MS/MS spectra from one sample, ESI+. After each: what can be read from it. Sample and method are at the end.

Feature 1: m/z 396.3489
- > 50 %: 396.344 [precursor]; 132.101 [C6H14NO2+]; 86.097 [C5H12N+]
- ≤ 15 %: 379.321; 353.300; 350.338; 337.312; 265.256; 226.962; 212.166; 190.171; 149.133 [C11H17+]; 123.117; 107.083; 97.103; 81.069 [C6H9+]
Result: [M+H]+ of C24H45NO3. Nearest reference: FA 18:1 amide of leucine; the fit is partial. Double-bond position and branching are not determined. (N-acyl amide). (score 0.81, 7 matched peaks). Observed at 459 s.

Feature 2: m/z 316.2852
- > 50 %: 299.258 [C18H35O3+ loss of NH3]
- 15–50 %: 300.261; 141.127 [C9H17O+]
- ≤ 15 %: 281.244; 263.235 [C18H31O+ loss of 2 H2O + NH3]; 253.258; 245.228; 236.244; 225.186; 187.133; 181.166; 165.168; 165.131; 155.107; 151.105; 147.118; 133.101; 123.116 [C9H15+]; 111.118; 109.102; 107.083; 83.085; 81.069 [C6H9+]
Result: Ion C18H38NO3+, likely [M+NH4]+ of C18H34O3; structure open. Class: Fatty Acyls. Observed at 398 s.
Ranked candidates for C18H34O3 [M+NH4]+: 10-Oxooctadecanoic acid, CCCCCCCCC(=O)CCCCCCCCC(=O)O (28%); FA 18:1+1O, CCCCCCCCC1OC1CCCCCCCC(=O)O (5%); none of these (67%)

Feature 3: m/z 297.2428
- > 50 %: 279.232 [C18H31O2+ loss of H2O]
- 15–50 %: 280.236; 139.112 [C9H15O+]
- ≤ 15 %: 262.227; 261.216; 251.238; 243.210; 233.226 [C17H29+ loss of CH2O2 + H2O]; 195.142; 183.142; 181.117; 179.183; 173.134; 167.142 [C11H19O+]; 167.107 [C10H15O2+]; 163.149; 153.094; 149.133 [C11H17+]; 149.097; 147.118; 145.101; 137.133 [C10H17+]; 136.120; 135.118; 125.095 [C8H13O+]; 121.101 [C9H13+]; 111.118; 109.102; 107.084; 99.083; 97.100; 96.087; 95.085 [C7H11+]; 83.086 [C6H11+]; 81.069 [C6H9+]; 79.054 [C6H7+]
Result: Ion C18H33O3+, likely [M+H]+ of C18H32O3; structure open. Observed at 380 s.

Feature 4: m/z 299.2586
- > 50 %: 299.258 [precursor]
- 15–50 %: 281.248 [C18H33O2+ loss of H2O]; 263.238 [C18H31O+ loss of 2 H2O]; 253.252; 141.127 [C9H17O+]
- ≤ 15 %: 282.252; 264.239; 254.255; 245.227 [C18H29+ loss of 3 H2O]; 235.241; 193.158; 179.179 [C13H23+]; 179.143; 175.148; 169.159 [C11H21O+]; 169.123 [C10H17O2+]; 165.127; 163.149 [C12H19+]; 161.132 [C12H17+]; 151.148 [C11H19+]; 151.112 [C10H15O+]; 149.131; 147.118; 139.146; 137.097; 133.100; 125.132 [C9H17+]; 123.116 [C9H15+]; 121.101 [C9H13+]; 111.117 [C8H15+]; 109.101 [C8H13+]; 107.085 [C8H11+]; 97.101 [C7H13+]; 95.086 [C7H11+]; 83.085 [C6H11+]; 81.070 [C6H9+]
Result: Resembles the [M+H]+ spectrum of FA 18:2 (m/z 281.2475); the precursor differs by +H2O. Ion formula C18H35O3+. The scaffold is a hypothesis. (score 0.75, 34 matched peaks) Co-elutes with scan 2, which gives this ion as a fragment: possibly formed in the source. Observed at 398 s.

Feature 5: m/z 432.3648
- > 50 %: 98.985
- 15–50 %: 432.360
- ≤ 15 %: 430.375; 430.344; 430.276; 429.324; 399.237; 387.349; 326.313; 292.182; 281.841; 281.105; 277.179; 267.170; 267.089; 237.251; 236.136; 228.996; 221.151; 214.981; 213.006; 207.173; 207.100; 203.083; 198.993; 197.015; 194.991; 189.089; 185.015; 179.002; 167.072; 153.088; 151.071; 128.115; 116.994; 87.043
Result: No confident match or formula. Observed at 507 s.

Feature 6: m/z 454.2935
- > 50 %: 454.295 [precursor]; 313.274 [C19H37O3+]
- 15–50 %: 436.281 [C21H43NO6P+ loss of H2O]; 314.279
- ≤ 15 %: 452.228; 451.238; 437.293; 393.237 [C19H38O6P+ loss of C2H7NO]; 392.205; 339.146; 283.284; 282.279 [C18H36NO+]; 239.242; 216.066; 173.021; 155.011; 133.101
Result: LPE 16:0, C21H44NO7P, [M+H]+; lysophosphatidylethanolamine by its class-specific fragments. Observed at 347 s.

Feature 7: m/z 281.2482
- > 50 %: 141.127 [C9H17O+]
- 15–50 %: 281.249 [precursor]; 263.234; 253.254 [C17H33O+ loss of CO]; 245.227 [C18H29+ loss of 2 H2O]; 235.243 [C17H31+ loss of CH2O2]; 133.099; 123.118; 109.100 [C8H13+]; 107.087; 97.101 [C7H13+]; 95.086 [C7H11+]; 83.085 [C6H11+]; 81.070 [C6H9+]
- ≤ 15 %: 264.244; 254.257; 236.245; 207.175 [C14H23O+ loss of C4H10O]; 181.157; 179.179 [C13H23+]; 169.160; 165.163 [C12H21+]; 165.128 [C11H17O+]; 163.149; 149.132 [C11H17+]; 142.128; 137.131; 135.122; 125.094; 112.123; 111.117 [C8H15+]; 99.117 [C7H15+]; 99.080 [C6H11O+]; 91.056; 85.066; 79.051
Result: Ion formula C18H33O2+; adduct and structure open. Observed at 398 s.

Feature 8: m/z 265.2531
- > 50 %: 265.254 [precursor]
- 15–50 %: 247.242 [C18H31+ loss of H2O]
- ≤ 15 %: 248.244; 248.020; 231.129; 191.176; 181.197; 177.165; 163.149 [C12H19+]; 155.142; 151.148 [C11H19+]; 149.132 [C11H17+]; 141.130; 139.119; 137.131 [C10H17+]; 136.115; 135.118; 125.133 [C9H17+]; 125.099; 124.119; 123.118; 122.109; 121.099; 115.108; 113.099; 111.116 [C8H15+]; 109.100; 107.085 [C8H11+]; 101.097 [C6H13O+]; 97.101 [C7H13+]; 97.064 [C6H9O+]; 95.085 [C7H11+]; 93.067; 83.085 [C6H11+]; 81.069 [C6H9+]; 79.056
Result: Ion formula C18H33O+; adduct and structure open. Class: Fatty Acyls. Observed at 388 s.

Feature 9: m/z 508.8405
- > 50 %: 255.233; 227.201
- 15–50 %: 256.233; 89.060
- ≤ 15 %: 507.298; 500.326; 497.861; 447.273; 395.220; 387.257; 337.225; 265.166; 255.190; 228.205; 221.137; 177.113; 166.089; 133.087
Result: Unknown. Observed at 405 s.

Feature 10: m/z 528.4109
- > 50 %: 528.410 [precursor]; 511.383 [C26H55O9+ loss of NH3]
- 15–50 %: 526.270; 525.263; 512.387; 371.227 [C16H35O9+]; 133.085; 89.060 [C4H9O2+]
- ≤ 15 %: 511.326; 467.355 [C24H51O8+ loss of C2H7NO]; 466.252; 465.247; 407.282; 405.228; 372.231; 345.202; 319.161; 285.182; 275.196; 273.244 [C19H31N+•]; 263.199 [C17H27O2+]; 239.149; 225.184 [C14H25O2+]; 221.135; 203.189; 177.116; 159.117; 147.119; 147.085; 141.164 [C10H21+]; 135.115; 134.090; 117.091 [C6H13O2+]; 90.061; 87.044; 85.102 [C6H13+]
Result: Ion C26H58NO9+, likely [M+NH4]+ of C26H54O9; structure open. Class: Organooxygen compounds. Observed at 354 s.
Ranked candidates for C26H54O9 [M+NH4]+: CCCCCCCCCCOCCOCCOCCOCCOCCOCCOCCOCCO (45%); CC(C)CCCCCCCOCCOCCOCCOCCOCCOCCOCCOCCO (5%); CCCCCC(CCC)COCCOCCOCCOCCOCCOCCOCCOCCO (4%); none of these (46%)

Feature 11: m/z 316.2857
- > 50 %: 299.258 [C18H35O3+ loss of NH3]
- 15–50 %: 300.266; 281.249 [C18H33O2+ loss of H2O + NH3]; 141.128; 81.070 [C6H9+]
- ≤ 15 %: 314.355; 301.266; 299.208; 282.248; 268.309; 263.239; 254.250; 253.253 [C17H33O+ loss of CH5NO2]; 246.239; 245.211 [C14H29O3+ loss of C4H9N]; 235.235; 209.106; 208.939; 184.143; 183.137; 176.828; 175.152; 169.161; 165.163 [C12H21+]; 151.112; 139.155; 135.082; 133.102; 125.131; 124.124; 109.101 [C8H13+]; 107.086 [C8H11+]; 97.103; 95.086 [C7H11+]; 87.045; 83.084
Result: Ion C18H38NO3+, likely [M+NH4]+ of C18H34O3; structure open. Class: Fatty Acyls. Observed at 399 s.
Ranked candidates for C18H34O3 [M+NH4]+: 10-Oxooctadecanoic acid, CCCCCCCCC(=O)CCCCCCCCC(=O)O (28%); FA 18:1+1O, CCCCCCCCC1OC1CCCCCCCC(=O)O (5%); none of these (67%)

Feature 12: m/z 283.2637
- > 50 %: 265.252 [C18H33O+ loss of H2O]; 247.242 [C18H31+ loss of 2 H2O]
- 15–50 %: 283.262 [precursor]; 266.257; 248.246; 185.154 [C11H21O2+ loss of C7H14]; 181.159 [C12H21O+]; 177.164; 167.143 [C11H19O+]; 163.148; 153.128; 149.133 [C11H17+]; 139.111 [C9H15O+]; 135.116 [C10H15+]; 129.091 [C7H13O2+]; 125.096 [C8H13O+]; 121.101 [C9H13+]; 111.116 [C8H15+]; 111.080 [C7H11O+]; 109.101 [C8H13+]; 97.101 [C7H13+]; 97.064 [C6H9O+]; 95.086 [C7H11+]; 85.101 [C6H13+]; 83.085 [C6H11+]; 81.070 [C6H9+]
- ≤ 15 %: 209.191 [C14H25O+ loss of C4H10O]; 199.171; 195.174 [C13H23O+ loss of C5H12O]; 191.180; 171.138 [C10H19O2+]; 157.123 [C9H17O2+]; 143.107 [C8H15O2+]; 123.117 [C9H15+]; 115.075 [C6H11O2+]; 107.085 [C8H11+]
Result: Ion formula C18H35O2+; adduct and structure open. Observed at 386 s.

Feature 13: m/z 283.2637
- > 50 %: 265.253 [C18H33O+ loss of H2O]; 247.242 [C18H31+ loss of 2 H2O]
- 15–50 %: 283.264 [precursor]; 266.256; 248.245; 195.176; 191.180; 181.159 [C12H21O+]; 177.164; 167.143 [C11H19O+]; 163.148; 153.127 [C10H17O+]; 149.133 [C11H17+]; 139.112 [C9H15O+]; 135.117 [C10H15+]; 125.096 [C8H13O+]; 121.100 [C9H13+]; 111.117 [C8H15+]; 111.080 [C7H11O+]; 109.101 [C8H13+]; 97.101 [C7H13+]; 97.065 [C6H9O+]; 95.086 [C7H11+]; 85.101 [C6H13+]; 83.085 [C6H11+]; 81.070 [C6H9+]
- ≤ 15 %: 209.191 [C14H25O+ loss of C4H10O]; 199.170 [C12H23O2+ loss of C6H12]; 185.155; 171.138 [C10H19O2+]; 157.123 [C9H17O2+]; 143.107 [C8H15O2+]; 129.090 [C7H13O2+]; 123.116 [C9H15+]; 115.075 [C6H11O2+]; 107.085 [C8H11+]
Result: Ion formula C18H35O2+; adduct and structure open. Observed at 387 s.

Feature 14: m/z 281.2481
- > 50 %: 141.127 [C9H17O+]
- 15–50 %: 281.250 [precursor]; 263.236 [C18H31O+ loss of H2O]; 253.253 [C17H33O+ loss of CO]; 245.225 [C18H29+ loss of 2 H2O]; 142.130; 133.098; 123.117 [C9H15+]; 111.115; 97.100 [C7H13+]; 83.085 [C6H11+]; 81.070 [C6H9+]
- ≤ 15 %: 254.253; 246.229; 235.240 [C17H31+ loss of CH2O2]; 207.174 [C14H23O+ loss of C4H10O]; 179.178 [C13H23+]; 169.159 [C11H21O+]; 161.130; 151.150; 147.119; 143.107 [C8H15O2+]; 137.098; 135.115; 127.111 [C8H15O+]; 125.127; 124.120; 123.081 [C8H11O+]; 121.099; 113.095; 110.104; 107.083; 95.084 [C7H11+]; 93.071; 91.056; 79.053 [C6H7+]
Result: Ion formula C18H33O2+; adduct and structure open. Observed at 399 s.

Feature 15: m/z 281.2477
- > 50 %: 141.128 [C9H17O+]
- 15–50 %: 281.245 [precursor]; 263.240; 253.253 [C17H33O+ loss of CO]; 245.227 [C18H29+ loss of 2 H2O]; 123.116 [C9H15+]; 109.101 [C8H13+]; 97.102; 95.084; 81.070 [C6H9+]
- ≤ 15 %: 254.258; 235.242 [C17H31+ loss of CH2O2]; 193.159 [C13H21O+ loss of C5H12O]; 189.167; 181.156; 177.165; 175.151; 165.129; 163.148 [C12H19+]; 161.135; 147.116 [C11H15+]; 137.134; 125.133; 125.096 [C8H13O+]; 123.080 [C8H11O+]; 121.101 [C9H13+]; 111.116 [C8H15+]; 108.089; 107.092; 105.069 [C8H9+]; 97.065 [C6H9O+]; 93.071; 91.054 [C7H7+]; 85.099; 83.085 [C6H11+]; 79.054 [C6H7+]
Result: Ion formula C18H33O2+; adduct and structure open. Observed at 397 s.

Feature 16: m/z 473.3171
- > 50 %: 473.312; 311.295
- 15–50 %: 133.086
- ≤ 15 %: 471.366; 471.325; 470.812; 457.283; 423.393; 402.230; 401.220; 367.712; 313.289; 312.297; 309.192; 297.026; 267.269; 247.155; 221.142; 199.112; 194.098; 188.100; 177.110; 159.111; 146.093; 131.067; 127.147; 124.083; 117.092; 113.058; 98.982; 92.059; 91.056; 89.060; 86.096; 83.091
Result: Unknown. Observed at 477 s.

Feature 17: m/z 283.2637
- > 50 %: 265.253 [C18H33O+ loss of H2O]; 247.241 [C18H31+ loss of 2 H2O]; 97.102 [C7H13+]
- 15–50 %: 283.264 [precursor]; 223.203; 195.175 [C13H23O+ loss of C5H12O]; 185.153 [C11H21O2+ loss of C7H14]; 181.157; 167.144; 163.146; 153.129; 149.132 [C11H17+]; 139.113; 135.119; 125.096 [C8H13O+]; 121.101 [C9H13+]; 111.117 [C8H15+]; 111.078; 109.099; 95.086 [C7H11+]; 85.101 [C6H13+]; 83.085 [C6H11+]
- ≤ 15 %: 266.257; 227.201 [C14H27O2+ loss of C4H8]; 213.180; 199.167; 191.180; 177.164; 151.145; 143.106 [C8H15O2+]; 129.091 [C7H13O2+]; 125.134; 115.076 [C6H11O2+]; 107.083; 97.065 [C6H9O+]; 81.069 [C6H9+]
Result: Ion formula C18H35O2+; adduct and structure open. Observed at 385 s.

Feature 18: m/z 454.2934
- > 50 %: 454.293 [precursor]; 313.274 [C19H37O3+]
- 15–50 %: 436.284; 314.277
- ≤ 15 %: 452.251; 451.228; 437.282; 393.245; 339.146; 315.280; 313.232; 282.281; 275.197; 216.063 [C5H15NO6P+]; 155.012
Result: [M+H]+ of LPE 16:0, C21H44NO7P (rule-based lipid annotation). Observed at 348 s.

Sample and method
Organism or sample type: Homo sapiens
Mass spectrometer: maXis
Study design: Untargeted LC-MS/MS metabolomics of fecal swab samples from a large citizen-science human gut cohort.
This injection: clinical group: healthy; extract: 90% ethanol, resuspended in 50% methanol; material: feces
Title: AmericanGut3K dataset
Keywords: Fecal
